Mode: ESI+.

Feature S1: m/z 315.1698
m/z = 130.0651 intensity = 0.19 ann = C9H8N+
m/z = 156.0808 intensity = 0.04 ann = C11H10N+
m/z = 159.0917 intensity = 0.26 ann = C10H11N2+
m/z = 170.0601 intensity = 0.08 ann = C11H8NO+
m/z = 173.1074 intensity = 0.06 ann = C11H13N2+
m/z = 187.0865 intensity = 0.11 ann = C11H11N2O+
m/z = 188.0706 intensity = 0.59 ann = C11H10NO2+
m/z = 189.0740 intensity = 0.03
m/z = 198.1277 intensity = 0.51 ann = C14H16N+
m/z = 199.1311 intensity = 0.04
m/z = 200.0705 intensity = 0.05 ann = C12H10NO2+
m/z = 201.1022 intensity = 1.00 ann = C12H13N2O+
m/z = 202.1056 intensity = 0.06
m/z = 205.0972 intensity = 0.35 ann = C11H13N2O2+
m/z = 210.1275 intensity = 0.03
m/z = 211.0866 intensity = 0.03
m/z = 213.1022 intensity = 0.05 ann = C13H13N2O+
m/z = 214.1226 intensity = 0.03
m/z = 215.1179 intensity = 0.04 ann = C13H15N2O+
m/z = 217.0970 intensity = 0.03
m/z = 227.1542 intensity = 0.29 ann = C15H19N2+
m/z = 229.0972 intensity = 0.27 ann = C13H13N2O2+
m/z = 238.1226 intensity = 0.05 ann = C16H16NO+
m/z = 247.1077 intensity = 0.24 ann = C13H15N2O3+
m/z = 252.1382 intensity = 0.04
m/z = 255.1491 intensity = 0.13 ann = C16H19N2O+
m/z = 256.1332 intensity = 0.82 ann = C16H18NO2+
m/z = 257.1366 intensity = 0.07
m/z = 259.1077 intensity = 0.27 ann = C14H15N2O3+
m/z = 260.1110 intensity = 0.02
m/z = 269.1648 intensity = 0.54 ann = C17H21N2O+
m/z = 270.1683 intensity = 0.05
m/z = 273.1596 intensity = 0.05 ann = C16H21N2O2+
m/z = 279.1488 intensity = 0.03
m/z = 297.1597 intensity = 0.07 ann = C18H21N2O2+
m/z = 298.1438 intensity = 0.02
Ion C18H23N2O3+, likely [M+H]+ of C18H22N2O3; structure open. Confidence 1.00. RT = 5.4 min.
Chance of each structure for C18H22N2O3 [M+H]+: Ac-r-N-DMAT, C=CC(C)(C)n1cc(CC(NC(C)=O)C(=O)O)c2ccccc21 (0.27); not listed (0.73)

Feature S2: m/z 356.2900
m/z = 238.2528 intensity = 0.02
m/z = 282.2543 intensity = 0.06 ann = C16H32N3O+
m/z = 289.2274 intensity = 0.01
m/z = 294.2904 intensity = 0.44 ann = C18H36N3+
m/z = 295.2939 intensity = 0.04
m/z = 300.2533 intensity = 0.03 ann = C17H34NO3+
m/z = 307.2379 intensity = 0.01
m/z = 338.2802 intensity = 0.03 ann = C19H36N3O2+
m/z = 339.2642 intensity = 0.01
m/z = 356.2908 intensity = 1.00 ann = precursor
Ion C19H38N3O3+, likely [M+H]+ of C19H37N3O3; structure open. Confidence 0.89. RT = 4.8 min

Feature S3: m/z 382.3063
m/z = 226.2165 intensity = 0.01 ann = C14H28NO+
m/z = 251.2118 intensity = 0.04 ann = C15H27N2O+
m/z = 282.2540 intensity = 0.15 ann = C16H32N3O+
m/z = 283.2573 intensity = 0.01
m/z = 290.2477 intensity = 0.01 ann = C19H32NO+
m/z = 308.2583 intensity = 0.01 ann = C19H34NO2+
m/z = 315.2430 intensity = 0.01 ann = C20H31N2O+
m/z = 326.2690 intensity = 0.05 ann = C19H36NO3+
m/z = 327.2724 intensity = 0.01
m/z = 365.2801 intensity = 0.01 ann = C21H37N2O3+
m/z = 382.3064 intensity = 1.00 ann = precursor
Ion C21H40N3O3+, likely [M+H]+ of C21H39N3O3; structure open. Confidence 0.87. RT = 5.2 min

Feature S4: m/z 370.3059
m/z = 113.0596 intensity = 0.01
m/z = 123.0417 intensity = 0.01
m/z = 123.0804 intensity = 0.01 ann = C8H11O+
m/z = 123.1169 intensity = 0.01
m/z = 238.2526 intensity = 0.03 ann = C16H32N+
m/z = 264.2320 intensity = 0.01 ann = C17H30NO+
m/z = 265.2271 intensity = 0.01 ann = C16H29N2O+
m/z = 277.2636 intensity = 0.01 ann = C18H33N2+
m/z = 282.2423 intensity = 0.01 ann = C17H32NO2+
m/z = 296.2695 intensity = 0.09 ann = C17H34N3O+
m/z = 297.2717 intensity = 0.01
m/z = 300.2531 intensity = 0.12 ann = C17H34NO3+
m/z = 301.2570 intensity = 0.01
m/z = 308.3059 intensity = 0.20 ann = C19H38N3+
m/z = 309.3098 intensity = 0.02
m/z = 321.2529 intensity = 0.01
m/z = 339.2642 intensity = 0.10 ann = C19H35N2O3+
m/z = 340.2675 intensity = 0.01
m/z = 352.2950 intensity = 0.01
m/z = 370.3064 intensity = 1.00 ann = precursor
Ion C20H40N3O3+, likely [M+H]+ of C20H39N3O3; structure open. Confidence 0.95. RT = 5.0 min

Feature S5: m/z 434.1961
m/z = 107.0854 intensity = 0.08 ann = C8H11+
m/z = 115.0753 intensity = 0.05 ann = C6H11O2+
m/z = 116.0707 intensity = 0.12 ann = C5H10NO2+
m/z = 121.1010 intensity = 0.04 ann = C9H13+
m/z = 123.0805 intensity = 0.07 ann = C8H11O+
m/z = 131.0857 intensity = 0.05 ann = C10H11+
m/z = 157.1012 intensity = 0.07 ann = C12H13+
m/z = 159.1167 intensity = 0.09 ann = C12H15+
m/z = 169.0860 intensity = 0.04 ann = C9H13O3+
m/z = 169.1013 intensity = 0.04 ann = C13H13+
m/z = 171.1168 intensity = 0.05 ann = C13H15+
m/z = 185.0962 intensity = 0.06 ann = C13H13O+
m/z = 187.1117 intensity = 0.05 ann = C13H15O+
m/z = 202.1222 intensity = 0.06 ann = C13H16NO+
m/z = 206.0813 intensity = 0.04 ann = C11H12NO3+
m/z = 214.1227 intensity = 0.06 ann = C14H16NO+
m/z = 223.1118 intensity = 0.04 ann = C16H15O+
m/z = 223.1481 intensity = 0.07 ann = C17H19+
m/z = 251.1428 intensity = 0.20 ann = C18H19O+
m/z = 262.0709 intensity = 0.08 ann = C13H12NO5+
m/z = 264.0862 intensity = 0.05 ann = C13H14NO5+
m/z = 276.0866 intensity = 0.06 ann = C14H14NO5+
m/z = 326.1017 intensity = 0.04 ann = C18H16NO5+
m/z = 340.1178 intensity = 0.05 ann = C19H18NO5+
m/z = 346.1799 intensity = 0.05 ann = C23H24NO2+
m/z = 356.1638 intensity = 0.05 ann = C24H22NO2+
m/z = 360.1948 intensity = 0.04 ann = C24H26NO2+
m/z = 374.1754 intensity = 0.13 ann = C24H24NO3+
m/z = 384.1593 intensity = 0.06 ann = C25H22NO3+
m/z = 388.1911 intensity = 0.10 ann = C25H26NO3+
m/z = 392.1861 intensity = 0.04 ann = C24H26NO4+
m/z = 392.3634 intensity = 0.05
m/z = 402.1713 intensity = 0.14 ann = C25H24NO4+
m/z = 406.2007 intensity = 0.17 ann = C25H28NO4+
m/z = 416.1849 intensity = 0.20 ann = C26H26NO4+
m/z = 434.1964 intensity = 1.00 ann = precursor
Composition C26H28NO5+; not identified further. Confidence 0.93. RT = 4.8 min

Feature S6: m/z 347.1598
m/z = 123.0805 intensity = 0.03
m/z = 130.0499 intensity = 0.12 ann = C5H8NO3+
m/z = 158.0449 intensity = 0.22 ann = C6H8NO4+
m/z = 162.1278 intensity = 0.54 ann = C11H16N+
m/z = 163.1311 intensity = 0.04
m/z = 169.0859 intensity = 0.02
m/z = 188.1070 intensity = 0.07 ann = C12H14NO+
m/z = 214.1227 intensity = 0.46 ann = C14H16NO+
m/z = 215.1261 intensity = 0.04
m/z = 216.1020 intensity = 0.17 ann = C13H14NO2+
m/z = 218.1183 intensity = 0.03
m/z = 231.1490 intensity = 0.03
m/z = 242.1176 intensity = 1.00 ann = C15H16NO2+
m/z = 243.1213 intensity = 0.09
m/z = 260.1281 intensity = 0.19 ann = C15H18NO3+
m/z = 270.1124 intensity = 0.08 ann = C16H16NO3+
Ion C18H23N2O5+, likely [M+H]+ of C18H22N2O5; structure open. Confidence 0.91. RT = 4.9 min

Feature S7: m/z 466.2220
m/z = 107.0856 intensity = 0.12 ann = C8H11+
m/z = 109.0649 intensity = 0.09 ann = C7H9O+
m/z = 111.0804 intensity = 0.08 ann = C7H11O+
m/z = 115.0752 intensity = 0.08 ann = C6H11O2+
m/z = 123.0805 intensity = 0.09 ann = C8H11O+
m/z = 157.1012 intensity = 0.11 ann = C12H13+
m/z = 159.1169 intensity = 0.16 ann = C12H15+
m/z = 171.1168 intensity = 0.09 ann = C13H15+
m/z = 184.0607 intensity = 0.08 ann = C8H10NO4+
m/z = 185.0960 intensity = 0.14 ann = C13H13O+
m/z = 187.1120 intensity = 0.08 ann = C13H15O+
m/z = 199.1116 intensity = 0.12 ann = C14H15O+
m/z = 212.1071 intensity = 0.09 ann = C14H14NO+
m/z = 214.1224 intensity = 0.08 ann = C14H16NO+
m/z = 251.1428 intensity = 0.14 ann = C18H19O+
m/z = 262.0711 intensity = 0.36 ann = C13H12NO5+
m/z = 276.0866 intensity = 0.08 ann = C14H14NO5+
m/z = 279.1252 intensity = 0.15 ann = C18H17NO2+•
m/z = 280.0971 intensity = 0.09 ann = C17H14NO3+
m/z = 283.1687 intensity = 0.10 ann = C19H23O2+
m/z = 298.1070 intensity = 0.09 ann = C17H16NO4+
m/z = 316.0809 intensity = 0.08 ann = C16H14NO6+
m/z = 322.1434 intensity = 0.12 ann = C20H20NO3+
m/z = 350.1387 intensity = 0.28 ann = C21H20NO4+
m/z = 356.1641 intensity = 0.11 ann = C24H22NO2+
m/z = 368.1495 intensity = 0.26 ann = C21H22NO5+
m/z = 374.1752 intensity = 0.12 ann = C24H24NO3+
m/z = 384.1608 intensity = 0.09 ann = C25H22NO3+
m/z = 388.1910 intensity = 0.14 ann = C25H26NO3+
m/z = 402.1702 intensity = 0.10 ann = C25H24NO4+
m/z = 406.2012 intensity = 0.16 ann = C25H28NO4+
m/z = 416.1854 intensity = 0.20 ann = C26H26NO4+
m/z = 434.1961 intensity = 0.47 ann = C26H28NO5+
m/z = 438.2267 intensity = 0.10 ann = C26H32NO5+
m/z = 448.2119 intensity = 0.15 ann = C27H30NO5+
m/z = 466.2224 intensity = 1.00 ann = precursor
Composition C27H32NO6+; not identified further. Confidence 0.99. RT = 4.8 min

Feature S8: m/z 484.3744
m/z = 107.0856 intensity = 0.02 ann = C8H11+
m/z = 113.0595 intensity = 0.01
m/z = 123.0803 intensity = 0.02
m/z = 159.1168 intensity = 0.02
m/z = 187.1114 intensity = 0.01
m/z = 226.2166 intensity = 0.03 ann = C14H28NO+
m/z = 251.2117 intensity = 0.03 ann = C15H27N2O+
m/z = 265.2272 intensity = 0.03 ann = C16H29N2O+
m/z = 282.2540 intensity = 0.18 ann = C16H32N3O+
m/z = 283.2572 intensity = 0.01
m/z = 360.3375 intensity = 0.01
m/z = 366.3114 intensity = 0.01
m/z = 378.3480 intensity = 0.43 ann = C23H44N3O+
m/z = 379.3511 intensity = 0.07
m/z = 404.3636 intensity = 0.11 ann = C25H46N3O+
m/z = 405.3672 intensity = 0.01
m/z = 422.3743 intensity = 0.03 ann = C25H48N3O2+
m/z = 466.3643 intensity = 0.14 ann = C26H48N3O4+
m/z = 467.3669 intensity = 0.02
m/z = 484.3747 intensity = 1.00 ann = precursor
Tentative composition C26H50N3O5+. Confidence 0.67. RT = 5.2 min

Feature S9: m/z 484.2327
m/z = 107.0855 intensity = 1.00 ann = C8H11+
m/z = 131.0855 intensity = 0.13 ann = C10H11+
m/z = 157.1012 intensity = 0.10 ann = C12H13+
m/z = 159.1169 intensity = 0.75 ann = C12H15+
m/z = 169.1012 intensity = 0.10 ann = C13H13+
m/z = 172.0883 intensity = 0.24 ann = C12H12O+•
m/z = 185.0961 intensity = 0.14 ann = C13H13O+
m/z = 187.1117 intensity = 0.47 ann = C13H15O+
m/z = 200.1069 intensity = 0.10 ann = C13H14NO+
m/z = 202.1227 intensity = 0.15 ann = C13H16NO+
m/z = 212.1069 intensity = 0.09 ann = C14H14NO+
m/z = 214.1226 intensity = 0.19 ann = C14H16NO+
m/z = 242.1174 intensity = 0.12 ann = C15H16NO2+
m/z = 256.0967 intensity = 0.08 ann = C15H14NO3+
m/z = 262.0711 intensity = 0.33 ann = C13H12NO5+
m/z = 264.0867 intensity = 0.16 ann = C13H14NO5+
m/z = 270.1124 intensity = 0.09 ann = C16H16NO3+
m/z = 274.0710 intensity = 0.12 ann = C14H12NO5+
m/z = 276.0867 intensity = 0.12 ann = C14H14NO5+
m/z = 279.1252 intensity = 0.08
m/z = 284.0918 intensity = 0.09 ann = C16H14NO4+
m/z = 288.1228 intensity = 0.12 ann = C16H18NO4+
m/z = 298.1074 intensity = 0.12 ann = C17H16NO4+
m/z = 312.0867 intensity = 0.07 ann = C17H14NO5+
m/z = 316.1179 intensity = 0.21 ann = C17H18NO5+
m/z = 318.1334 intensity = 0.13 ann = C17H20NO5+
m/z = 326.1022 intensity = 0.11 ann = C18H16NO5+
m/z = 344.1127 intensity = 0.16 ann = C18H18NO6+
m/z = 350.1388 intensity = 0.10 ann = C21H20NO4+
m/z = 358.1283 intensity = 0.09 ann = C19H20NO6+
m/z = 368.1493 intensity = 0.13 ann = C21H22NO5+
m/z = 370.1638 intensity = 0.07 ann = C21H24NO5+
m/z = 374.1749 intensity = 0.08 ann = C24H24NO3+
m/z = 376.1389 intensity = 0.35 ann = C19H22NO7+
m/z = 434.1963 intensity = 0.20 ann = C26H28NO5+
m/z = 452.2067 intensity = 0.30 ann = C26H30NO6+
Composition C27H34NO7+; not identified further. Confidence 0.98. RT = 4.8 min

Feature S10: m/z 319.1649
m/z = 106.0651 intensity = 0.04
m/z = 130.0499 intensity = 0.21 ann = C5H8NO3+
m/z = 158.0449 intensity = 0.39 ann = C6H8NO4+
m/z = 162.1277 intensity = 1.00 ann = C11H16N+
m/z = 163.1310 intensity = 0.05
m/z = 188.1069 intensity = 0.14 ann = C12H14NO+
m/z = 204.1383 intensity = 0.02 ann = C13H18NO+
m/z = 214.1226 intensity = 0.61 ann = C14H16NO+
m/z = 215.1261 intensity = 0.04
m/z = 218.1176 intensity = 0.07 ann = C13H16NO2+
m/z = 231.1492 intensity = 0.03 ann = C14H19N2O+
m/z = 242.1175 intensity = 0.66 ann = C15H16NO2+
m/z = 243.1210 intensity = 0.05
m/z = 260.1281 intensity = 0.32 ann = C15H18NO3+
m/z = 261.1314 intensity = 0.02
m/z = 277.1546 intensity = 0.02 ann = C15H21N2O3+
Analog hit: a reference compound | CC(=O)NC(CC(=O)c1ccccc1N)C(=O)O | [M+H]+ | delta +68.0626 | +C5H8. Ion C17H23N2O4+, neutral C17H22N2O4. Treat the relationship as a lead only. RT = 5.2 min

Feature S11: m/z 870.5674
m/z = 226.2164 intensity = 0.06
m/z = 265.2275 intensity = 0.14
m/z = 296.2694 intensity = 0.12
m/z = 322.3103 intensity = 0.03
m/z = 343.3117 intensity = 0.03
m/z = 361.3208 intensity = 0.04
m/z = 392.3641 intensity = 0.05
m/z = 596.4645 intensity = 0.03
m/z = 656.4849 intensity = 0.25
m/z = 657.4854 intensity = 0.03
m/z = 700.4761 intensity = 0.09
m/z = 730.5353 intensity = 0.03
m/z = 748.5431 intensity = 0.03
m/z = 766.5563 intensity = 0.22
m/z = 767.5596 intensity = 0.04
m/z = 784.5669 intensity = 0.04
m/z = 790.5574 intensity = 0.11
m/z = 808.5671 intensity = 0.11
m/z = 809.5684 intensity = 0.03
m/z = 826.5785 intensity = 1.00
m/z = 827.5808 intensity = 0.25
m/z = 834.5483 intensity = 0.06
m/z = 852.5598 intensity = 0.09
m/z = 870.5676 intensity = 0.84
Unknown. RT = 5.5 min

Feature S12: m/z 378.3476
m/z = 101.0597 intensity = 0.01
m/z = 105.0699 intensity = 0.01 ann = C8H9+
m/z = 109.0649 intensity = 0.01 ann = C7H9O+
m/z = 111.0804 intensity = 0.01 ann = C7H11O+
m/z = 113.0596 intensity = 0.01
m/z = 115.0753 intensity = 0.01
m/z = 123.0804 intensity = 0.02 ann = C8H11O+
m/z = 123.1168 intensity = 0.01 ann = C9H15+
m/z = 125.0232 intensity = 0.01
m/z = 125.0596 intensity = 0.01
m/z = 137.0961 intensity = 0.01 ann = C9H13O+
m/z = 137.1325 intensity = 0.01 ann = C10H17+
m/z = 141.0546 intensity = 0.02
m/z = 169.0495 intensity = 0.01
m/z = 169.0859 intensity = 0.01
m/z = 177.0547 intensity = 0.01
m/z = 213.0756 intensity = 0.01
m/z = 217.0859 intensity = 0.01
m/z = 221.0809 intensity = 0.01
m/z = 226.2165 intensity = 0.01 ann = C14H28NO+
m/z = 247.0970 intensity = 0.01
m/z = 265.1063 intensity = 0.01
m/z = 265.2276 intensity = 0.01 ann = C16H29N2O+
m/z = 273.1123 intensity = 0.02
m/z = 282.2542 intensity = 0.03 ann = C16H32N3O+
m/z = 291.1228 intensity = 0.01
m/z = 292.1263 intensity = 0.01
m/z = 296.2696 intensity = 0.05 ann = C17H34N3O+
m/z = 297.2724 intensity = 0.01
m/z = 304.2999 intensity = 0.01 ann = C21H38N+
m/z = 322.3112 intensity = 0.01 ann = C21H40NO+
m/z = 329.2955 intensity = 0.01 ann = C22H37N2+
m/z = 343.3102 intensity = 0.01 ann = C23H39N2+
m/z = 360.3374 intensity = 0.02 ann = C23H42N3+
m/z = 361.3217 intensity = 0.01 ann = C23H41N2O+
m/z = 378.3480 intensity = 1.00 ann = precursor
Ion C23H44N3O+, likely [M+H]+ of C23H43N3O; structure open. Confidence 0.94. RT = 5.1 min

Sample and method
Species: Streptomyces sp.
MS platform: Q Exactive
This injection: method: C18 reversed phase, positive mode DDA, Q Exactive; time: 14 days; material: culture extract; extract: methanol; medium: ISP-2 agar
Project: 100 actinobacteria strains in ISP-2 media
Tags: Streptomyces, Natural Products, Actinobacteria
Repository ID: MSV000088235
